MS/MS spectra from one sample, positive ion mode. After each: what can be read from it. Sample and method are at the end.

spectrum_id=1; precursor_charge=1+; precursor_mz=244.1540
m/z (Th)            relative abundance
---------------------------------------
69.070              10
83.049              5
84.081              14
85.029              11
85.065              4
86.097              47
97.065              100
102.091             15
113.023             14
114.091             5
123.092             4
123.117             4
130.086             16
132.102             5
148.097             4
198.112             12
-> The ion is C12H22NO4+. Class: Carboxylic acids and derivatives. Retention time: 2.1 min.
Annotated peaks: 198.112 = C10H16NO3+ | 148.097 = C6H14NO3+ | 132.102 = C6H14NO2+ | 130.086 = C6H12NO2+ | 123.117 = C9H15+ | 114.091 = C6H12NO+ | 113.023 = C5H5O3+ | 102.091 = C5H12NO+ | 97.065 = C6H9O+ | 86.097 = C5H12N+ | 85.065 = C5H9O+ | 85.029 = C4H5O2+ | 84.081 = C5H10N+ | 83.049 = C5H7O+ | 69.070 = C5H9+

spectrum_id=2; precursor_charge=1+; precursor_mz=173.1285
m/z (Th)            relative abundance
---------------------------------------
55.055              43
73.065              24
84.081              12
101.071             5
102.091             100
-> Likely formula C8H16N2O2 ([M+H]+, ion C8H17N2O2+). Retention time: 2.1 min.
Annotated peaks: 102.091 = C5H12NO+ | 101.071 = C4H9N2O+ | 84.081 = C5H10N+ | 73.065 = C4H9O+ | 55.055 = C4H7+

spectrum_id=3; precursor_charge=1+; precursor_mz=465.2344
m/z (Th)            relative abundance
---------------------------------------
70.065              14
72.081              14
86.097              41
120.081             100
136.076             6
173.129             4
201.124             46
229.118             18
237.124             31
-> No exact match. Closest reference: Glu-Val-Phe, CC(C)C(NC(=O)C(N)CCC(=O)O)C(=O)NC(Cc1ccccc1)C(=O)O ([M+H]+ 394.1973), shifted by +71.0371 (+C3H5NO). 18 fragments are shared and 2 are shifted. That gives C22H32N4O7 ([M+H]+). Treat the relationship as a lead only. Retention time: 2.1 min.
Annotated peaks: 237.124 = C12H17N2O3+ | 229.118 = C10H17N2O4+ | 201.124 = C9H17N2O3+ | 136.076 = C8H10NO+ | 120.081 = C8H10N+ | 86.097 = C5H12N+ | 72.081 = C4H10N+ | 70.065 = C4H8N+

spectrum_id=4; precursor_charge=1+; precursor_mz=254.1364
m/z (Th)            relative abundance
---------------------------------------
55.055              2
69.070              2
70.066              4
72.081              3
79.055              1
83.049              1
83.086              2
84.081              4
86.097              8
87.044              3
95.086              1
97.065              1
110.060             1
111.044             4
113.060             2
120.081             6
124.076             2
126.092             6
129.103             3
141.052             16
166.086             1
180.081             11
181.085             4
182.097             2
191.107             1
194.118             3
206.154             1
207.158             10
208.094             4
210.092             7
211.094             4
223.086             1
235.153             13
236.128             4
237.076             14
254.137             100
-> Likely formula C11H21NO4 ([M+Na]+, ion C11H21NNaO4+). Class: Carboxylic acids and derivatives. This ion alone may not settle the call. Retention time: 2.2 min.
Annotated peaks: 254.137 = C11H21NNaO4+ (precursor) | 208.094 = C9H15NNaO3+ | 194.118 = C11H16NO2+ | 166.086 = C9H12NO2+ | 141.052 = C5H10NaO3+ | 126.092 = C7H12NO+ | 124.076 = C7H10NO+ | 120.081 = C8H10N+ | 113.060 = C6H9O2+ | 111.044 = C6H7O2+ | 110.060 = C6H8NO+ | 97.065 = C6H9O+ | 95.086 = C7H11+ | 87.044 = C4H7O2+ | 86.097 = C5H12N+ | 84.081 = C5H10N+ | 83.086 = C6H11+ | 83.049 = C5H7O+ | 79.055 = C6H7+ | 72.081 = C4H10N+ | 70.066 = C4H8N+ | 69.070 = C5H9+ | 55.055 = C4H7+

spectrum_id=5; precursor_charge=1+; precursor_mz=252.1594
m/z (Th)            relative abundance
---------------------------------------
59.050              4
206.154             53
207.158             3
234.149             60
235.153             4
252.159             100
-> Likely formula C14H21NO3 ([M+H]+, ion C14H22NO3+). Retention time: 2.2 min.
Candidates for C14H21NO3 [M+H]+, with the chance of each: CC(C)CC(NCCc1ccc(O)cc1)C(=O)O, p=0.10 | 8-(5-hydroxy-6-methyl-2-pyridinyl)octanoic acid, Cc1nc(CCCCCCCC(=O)O)ccc1O, p=0.06 | 2-[(2-hydroxy-2-phenylethyl)amino]-4-methylpentanoic acid, CC(C)CC(NCC(O)c1ccccc1)C(=O)O, p=0.05 | other, p=0.79
Annotated peaks: 252.159 = C14H22NO3+ (precursor) | 234.149 = C14H20NO2+ | 206.154 = C13H20NO+ | 59.050 = C3H7O+

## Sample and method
Source given for the study: environmental samples
MS platform: Q Exactive
Preparation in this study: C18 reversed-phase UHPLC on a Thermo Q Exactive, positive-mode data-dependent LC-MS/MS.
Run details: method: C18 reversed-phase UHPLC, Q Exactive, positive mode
Project: EMP 500 Metabolomics
Repository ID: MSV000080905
